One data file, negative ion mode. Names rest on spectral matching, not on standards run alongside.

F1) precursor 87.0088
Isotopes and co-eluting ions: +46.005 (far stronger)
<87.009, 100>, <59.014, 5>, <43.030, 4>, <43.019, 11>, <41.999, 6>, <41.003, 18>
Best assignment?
Ion formula C3H3O3-; adduct and structure open. Estimated probability 1.00. RT 4.9 min. Energy setting: 30.
Assigned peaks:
- 41.003 C2HO- loss of CH2O2
- 43.019 C2H3O- loss of CO2
- 59.014 C2H3O2- loss of CO
- 87.009 C3H3O3- (precursor)

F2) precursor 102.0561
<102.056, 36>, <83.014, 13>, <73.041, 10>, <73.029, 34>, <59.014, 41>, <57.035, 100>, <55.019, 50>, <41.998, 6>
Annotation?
Ion C4H8NO2-, likely [M-H]- of C4H9NO2; structure open. Estimated probability 0.95. RT 4.9 min. Energy setting: 30.
Assigned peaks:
- 41.998 CNO- loss of C3H8O
- 55.019 C3H3O- loss of CH5NO
- 57.035 C3H5O- loss of CH3NO
- 59.014 C2H3O2- loss of C2H5N
- 73.029 C3H5O2- loss of CH3N
- 102.056 C4H8NO2- (precursor)
Candidates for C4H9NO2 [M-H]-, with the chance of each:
- 0.44 gamma-Aminobutyric acid, NCCCC(=O)O
- 0.56 something else

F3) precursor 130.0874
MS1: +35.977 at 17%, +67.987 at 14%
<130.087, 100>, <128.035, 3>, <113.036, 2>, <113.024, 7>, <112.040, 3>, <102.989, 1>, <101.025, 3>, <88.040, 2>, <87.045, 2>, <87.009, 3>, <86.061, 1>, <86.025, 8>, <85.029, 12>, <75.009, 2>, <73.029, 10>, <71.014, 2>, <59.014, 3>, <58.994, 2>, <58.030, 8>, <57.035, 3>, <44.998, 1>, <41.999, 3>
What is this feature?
Ion formula C6H12NO2-; adduct and structure open. Estimated probability 0.99. RT 4.9 min. Energy setting: 30.
Assigned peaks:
- 41.999 CNO- loss of C5H12O
- 44.998 CHO2- loss of C5H11N
- 57.035 C3H5O- loss of C3H7NO
- 58.030 C2H4NO- loss of C4H8O
- 59.014 C2H3O2- loss of C4H9N
- 71.014 C3H3O2- loss of C3H9N
- 73.029 C3H5O2- loss of C3H7N
- 85.029 C4H5O2- loss of C2H7N
- 86.025 C3H4NO2- loss of C3H8
- 86.061 C4H8NO- loss of C2H4O
- 87.045 C4H7O2- loss of C2H5N
- 88.040 C3H6NO2- loss of C3H6
- 130.087 C6H12NO2- (precursor)

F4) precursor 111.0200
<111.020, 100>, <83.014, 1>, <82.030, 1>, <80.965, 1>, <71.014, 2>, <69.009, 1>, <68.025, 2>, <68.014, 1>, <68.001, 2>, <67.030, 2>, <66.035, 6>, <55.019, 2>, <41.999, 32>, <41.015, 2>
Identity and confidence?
Ion formula C4H3N2O2-; adduct and structure open. Estimated probability 1.00. RT 4.9 min. Energy setting: 30.
Assigned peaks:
- 41.999 CNO- loss of C3H3NO
- 55.019 C3H3O- loss of CN2O
- 67.030 C3H3N2- loss of CO2
- 71.014 C3H3O2- loss of CN2
- 111.020 C4H3N2O2- (precursor)

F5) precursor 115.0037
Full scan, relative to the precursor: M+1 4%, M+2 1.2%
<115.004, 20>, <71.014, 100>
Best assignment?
Ion formula C4H3O4-; adduct and structure open. Estimated probability 1.00. RT 4.9 min. Energy setting: 30.
Assigned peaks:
- 71.014 C3H3O2- loss of CO2
- 115.004 C4H3O4- (precursor)

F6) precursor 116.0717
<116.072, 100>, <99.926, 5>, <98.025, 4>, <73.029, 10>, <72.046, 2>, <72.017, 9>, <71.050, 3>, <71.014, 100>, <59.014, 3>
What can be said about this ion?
Ion C5H10NO2-, likely [M-H]- of C5H11NO2; structure open. Estimated probability 0.90. RT 4.9 min. Energy setting: 30.
Assigned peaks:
- 71.014 C3H3O2- loss of C2H7N
- 73.029 C3H5O2- loss of C2H5N
- 116.072 C5H10NO2- (precursor)

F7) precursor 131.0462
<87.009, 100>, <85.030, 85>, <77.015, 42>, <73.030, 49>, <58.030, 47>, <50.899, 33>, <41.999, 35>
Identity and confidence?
Ion C4H7N2O3-, likely [M-H]- of C4H8N2O3; structure open. Estimated probability 0.79. RT 4.9 min. Energy setting: 30.
Assigned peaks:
- 41.999 CNO- loss of C3H7NO2
- 58.030 C2H4NO- loss of C2H3NO2
- 73.030 C3H5O2- loss of CH2N2O
- 77.015 C4HN2- loss of 3 H2O
- 87.009 C3H3O3- loss of CH4N2

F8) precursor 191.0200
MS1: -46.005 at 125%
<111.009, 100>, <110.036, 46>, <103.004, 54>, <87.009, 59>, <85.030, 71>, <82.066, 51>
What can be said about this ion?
Ion formula C6H7O7-; adduct and structure open. Estimated probability 1.00. RT 4.9 min. Energy setting: 30.
Assigned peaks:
- 85.030 C4H5O2-
- 87.009 C3H3O3-
- 103.004 C3H3O4- loss of C3H4O3
- 111.009 C5H3O3- loss of CH4O4

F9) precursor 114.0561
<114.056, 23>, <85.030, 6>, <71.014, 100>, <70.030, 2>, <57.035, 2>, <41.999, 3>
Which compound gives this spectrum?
Ion formula C5H8NO2-; adduct and structure open. May be an in-source fragment. Estimated probability 1.00. RT 4.9 min. Energy setting: 30.
Assigned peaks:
- 71.014 C3H3O2- loss of C2H5N
- 85.030 C4H5O2- loss of CH3N
- 114.056 C5H8NO2- (precursor)

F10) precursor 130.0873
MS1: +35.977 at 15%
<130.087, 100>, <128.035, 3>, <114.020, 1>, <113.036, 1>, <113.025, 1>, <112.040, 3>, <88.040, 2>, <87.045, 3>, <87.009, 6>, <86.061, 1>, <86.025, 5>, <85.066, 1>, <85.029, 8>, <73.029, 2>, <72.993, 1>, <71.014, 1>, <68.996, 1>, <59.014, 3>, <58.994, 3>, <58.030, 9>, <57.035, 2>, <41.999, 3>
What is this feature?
Ion formula C6H12NO2-; adduct and structure open. Estimated probability 0.99. RT 5.0 min. Energy setting: 30.
Assigned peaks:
- 41.999 CNO- loss of C5H12O
- 57.035 C3H5O- loss of C3H7NO
- 58.030 C2H4NO- loss of C4H8O
- 59.014 C2H3O2- loss of C4H9N
- 71.014 C3H3O2- loss of C3H9N
- 73.029 C3H5O2- loss of C3H7N
- 85.029 C4H5O2- loss of C2H7N
- 85.066 C5H9O- loss of CH3NO
- 86.025 C3H4NO2- loss of C3H8
- 86.061 C4H8NO- loss of C2H4O
- 87.045 C4H7O2- loss of C2H5N
- 88.040 C3H6NO2- loss of C3H6
- 130.087 C6H12NO2- (precursor)

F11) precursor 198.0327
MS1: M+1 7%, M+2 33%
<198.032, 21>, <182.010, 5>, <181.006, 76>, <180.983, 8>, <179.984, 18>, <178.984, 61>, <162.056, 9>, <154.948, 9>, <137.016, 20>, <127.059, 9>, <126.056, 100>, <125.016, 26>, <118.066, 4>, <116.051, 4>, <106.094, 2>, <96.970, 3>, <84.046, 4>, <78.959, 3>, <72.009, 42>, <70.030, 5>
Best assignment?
Ion C9H9ClNO2-, likely [M-H]- of C9H10ClNO2; structure open. Estimated probability 0.99. RT 5.0 min. Energy setting: 30.
Assigned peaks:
- 70.030 C3H4NO-
- 72.009 C2H2NO2-
- 125.016 C7H6Cl- loss of C2H3NO2
- 126.056 C6H8NO2- loss of C3HCl
- 137.016 C8H6Cl- loss of CH3NO2
- 162.056 C9H8NO2- loss of HCl
- 181.006 C9H6ClO2- loss of NH3
- 198.032 C9H9ClNO2- (precursor)
Candidates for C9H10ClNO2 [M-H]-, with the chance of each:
- 0.59 2-Chloro-phenylalanine, NC(Cc1ccccc1Cl)C(=O)O
- 0.04 3-chloro-phenylalanine, NC(Cc1cccc(Cl)c1)C(=O)O
- 0.37 something else

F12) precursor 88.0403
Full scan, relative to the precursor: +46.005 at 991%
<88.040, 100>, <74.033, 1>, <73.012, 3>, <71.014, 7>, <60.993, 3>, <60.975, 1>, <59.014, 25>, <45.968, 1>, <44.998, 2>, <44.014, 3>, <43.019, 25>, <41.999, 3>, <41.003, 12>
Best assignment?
Not annotated. RT 5.0 min. Energy setting: 30.

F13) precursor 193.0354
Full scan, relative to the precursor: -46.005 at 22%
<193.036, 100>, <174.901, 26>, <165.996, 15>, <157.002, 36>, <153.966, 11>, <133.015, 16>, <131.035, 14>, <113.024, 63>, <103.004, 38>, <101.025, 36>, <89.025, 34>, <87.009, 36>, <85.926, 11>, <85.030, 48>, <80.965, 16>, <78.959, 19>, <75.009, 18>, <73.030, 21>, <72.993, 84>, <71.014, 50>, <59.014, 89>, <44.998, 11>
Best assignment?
Ion formula C6H9O7-; adduct and structure open. Estimated probability 1.00. RT 5.0 min. Energy setting: 30.
Assigned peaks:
- 44.998 CHO2-
- 59.014 C2H3O2-
- 71.014 C3H3O2-
- 72.993 C2HO3-
- 73.030 C3H5O2-
- 75.009 C2H3O3-
- 85.030 C4H5O2-
- 87.009 C3H3O3-
- 89.025 C3H5O3-
- 101.025 C4H5O3- loss of C2H4O4
- 103.004 C3H3O4- loss of C3H6O3
- 113.024 C5H5O3- loss of CH4O4
- 131.035 C5H7O4- loss of CH2O3
- 133.015 C4H5O5- loss of C2H4O2
- 193.036 C6H9O7- (precursor)

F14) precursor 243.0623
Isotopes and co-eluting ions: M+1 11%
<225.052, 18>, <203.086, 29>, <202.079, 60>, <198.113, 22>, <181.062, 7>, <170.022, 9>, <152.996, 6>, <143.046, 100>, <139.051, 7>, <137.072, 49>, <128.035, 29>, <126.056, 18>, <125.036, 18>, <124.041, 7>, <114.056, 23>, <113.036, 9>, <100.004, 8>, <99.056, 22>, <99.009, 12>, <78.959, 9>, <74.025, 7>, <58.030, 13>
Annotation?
Ion formula C9H11N2O6-; adduct and structure open. Estimated probability 1.00. RT 5.0 min. Energy setting: 30.
Assigned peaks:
- 58.030 C2H4NO-
- 74.025 C2H4NO2-
- 99.009 C4H3O3-
- 99.056 C4H7N2O-
- 100.004 C3H2NO3-
- 113.036 C4H5N2O2-
- 114.056 C5H8NO2-
- 124.041 C6H6NO2-
- 125.036 C5H5N2O2-
- 126.056 C6H8NO2-
- 128.035 C5H6NO3-
- 137.072 C7H9N2O-
- 139.051 C6H7N2O2-
- 143.046 C5H7N2O3-
- 181.062 C8H9N2O3- loss of CH2O3
- 225.052 C9H9N2O5- loss of H2O

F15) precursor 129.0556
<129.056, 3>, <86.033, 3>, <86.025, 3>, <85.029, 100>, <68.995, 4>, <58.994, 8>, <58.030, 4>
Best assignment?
Ion formula C6H9O3-; adduct and structure open. Estimated probability 1.00. RT 5.0 min. Energy setting: 30.
Assigned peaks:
- 85.029 C4H5O2- loss of C2H4O
- 129.056 C6H9O3- (precursor)

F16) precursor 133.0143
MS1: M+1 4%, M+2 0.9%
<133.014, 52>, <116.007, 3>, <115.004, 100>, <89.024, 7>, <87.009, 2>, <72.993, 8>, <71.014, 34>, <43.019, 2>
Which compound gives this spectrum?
Neutral formula C4H6O5 ([M-H]-); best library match Malic acid, SMILES O=C(O)CC(O)C(=O)O. Possibly an in-source product of F13. RT 5.0 min. Energy setting: 30.
Assigned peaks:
- 43.019 C2H3O- loss of C2H2O4
- 71.014 C3H3O2- loss of CH2O3
- 72.993 C2HO3- loss of C2H4O2
- 87.009 C3H3O3- loss of CH2O2
- 89.024 C3H5O3- loss of CO2
- 115.004 C4H3O4- loss of H2O
- 133.014 C4H5O5- (precursor)

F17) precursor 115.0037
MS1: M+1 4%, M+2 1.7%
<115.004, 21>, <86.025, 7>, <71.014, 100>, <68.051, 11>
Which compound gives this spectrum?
Ion formula C4H3O4-; adduct and structure open. Estimated probability 1.00. RT 5.0 min. Energy setting: 30.
Assigned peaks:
- 71.014 C3H3O2- loss of CO2
- 115.004 C4H3O4- (precursor)

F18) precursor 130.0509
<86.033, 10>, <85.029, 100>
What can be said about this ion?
Ion formula C5H8NO3-; adduct and structure open. Estimated probability 0.99. RT 5.0 min. Energy setting: 30.
Assigned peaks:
- 85.029 C4H5O2- loss of CH3NO

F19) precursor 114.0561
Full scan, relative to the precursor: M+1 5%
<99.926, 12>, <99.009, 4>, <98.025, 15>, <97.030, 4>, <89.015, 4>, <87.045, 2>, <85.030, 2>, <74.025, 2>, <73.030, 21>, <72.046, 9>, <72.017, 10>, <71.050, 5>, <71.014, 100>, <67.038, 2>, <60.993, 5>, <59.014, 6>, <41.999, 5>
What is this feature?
Ion formula C5H8NO2-; adduct and structure open. May be an in-source fragment. Estimated probability 0.98. RT 5.0 min. Energy setting: 30.
Assigned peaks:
- 41.999 CNO- loss of C4H8O
- 59.014 C2H3O2- loss of C3H5N
- 71.014 C3H3O2- loss of C2H5N
- 71.050 C4H7O- loss of HNCO
- 72.046 C3H6NO- loss of C2H2O
- 73.030 C3H5O2- loss of C2H3N
- 98.025 C4H4NO2- loss of CH4

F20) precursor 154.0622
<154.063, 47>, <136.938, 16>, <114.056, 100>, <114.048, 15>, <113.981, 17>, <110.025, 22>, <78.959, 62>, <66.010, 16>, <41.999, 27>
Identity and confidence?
Ion formula C6H8N3O2-; adduct and structure open. Estimated probability 0.99. RT 5.0 min. Energy setting: 30.
Assigned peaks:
- 41.999 CNO-
- 110.025 C5H4NO2- loss of CH4N2
- 114.056 C5H8NO2- loss of CN2
- 154.063 C6H8N3O2- (precursor)

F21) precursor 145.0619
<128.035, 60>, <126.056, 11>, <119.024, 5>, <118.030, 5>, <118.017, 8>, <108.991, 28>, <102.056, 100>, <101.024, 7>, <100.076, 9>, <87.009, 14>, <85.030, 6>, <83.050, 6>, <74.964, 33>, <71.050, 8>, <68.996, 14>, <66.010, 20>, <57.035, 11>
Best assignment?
Ion C5H9N2O3-, likely [M-H]- of C5H10N2O3; structure open. Estimated probability 0.97. RT 5.0 min. Energy setting: 30.
Assigned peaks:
- 57.035 C3H5O- loss of C2H4N2O2
- 71.050 C4H7O- loss of CH2N2O2
- 85.030 C4H5O2- loss of CH4N2O
- 87.009 C3H3O3- loss of C2H6N2
- 101.024 C4H5O3- loss of CH4N2
- 102.056 C4H8NO2- loss of HNCO
- 128.035 C5H6NO3- loss of NH3
Candidates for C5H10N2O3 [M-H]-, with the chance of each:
- 0.24 Glutamine, NC(=O)CCC(N)C(=O)O
- 0.08 4-Ureido-butyric acid, NC(=O)NCCCC(=O)O
- 0.68 something else

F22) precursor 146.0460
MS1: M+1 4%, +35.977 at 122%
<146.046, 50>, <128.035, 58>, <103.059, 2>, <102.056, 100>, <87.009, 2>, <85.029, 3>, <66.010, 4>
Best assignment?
Ion formula C5H8NO4-; adduct and structure open. Likely class: Carboxylic acids and derivatives. Estimated probability 1.00. RT 5.0 min. Energy setting: 30.
Assigned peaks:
- 102.056 C4H8NO2- loss of CO2
- 128.035 C5H6NO3- loss of H2O
- 146.046 C5H8NO4- (precursor)

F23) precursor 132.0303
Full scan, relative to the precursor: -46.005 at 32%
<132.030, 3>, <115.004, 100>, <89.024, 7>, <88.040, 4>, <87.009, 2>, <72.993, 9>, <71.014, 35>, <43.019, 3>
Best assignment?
Ion formula C4H6NO4-; adduct and structure open. Estimated probability 1.00. RT 5.0 min. Energy setting: 30.
Assigned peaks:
- 71.014 C3H3O2- loss of CH3NO2
- 72.993 C2HO3- loss of C2H5NO
- 89.024 C3H5O3- loss of HNCO
- 115.004 C4H3O4- loss of NH3
- 132.030 C4H6NO4- (precursor)

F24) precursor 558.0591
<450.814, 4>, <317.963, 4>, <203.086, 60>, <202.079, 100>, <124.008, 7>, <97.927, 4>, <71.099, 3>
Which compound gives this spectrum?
Unassigned. RT 5.0 min. Energy setting: 30.

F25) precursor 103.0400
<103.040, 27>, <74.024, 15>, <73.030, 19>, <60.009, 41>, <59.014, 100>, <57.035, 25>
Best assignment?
Ion formula C4H7O3-; adduct and structure open. Estimated probability 1.00. RT 5.0 min. Energy setting: 30.
Assigned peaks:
- 57.035 C3H5O- loss of CH2O2
- 59.014 C2H3O2- loss of C2H4O
- 73.030 C3H5O2- loss of CH2O
- 103.040 C4H7O3- (precursor)

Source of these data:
Acquired on: Thermo Orbitrap Exploris 120
Run type: pooled QC
Run details: chromatography: HILIC; ACQUITY UPLC BEH Amide (150 x 2.1 mm, 1.7 μm); material: Tumor cells
Study: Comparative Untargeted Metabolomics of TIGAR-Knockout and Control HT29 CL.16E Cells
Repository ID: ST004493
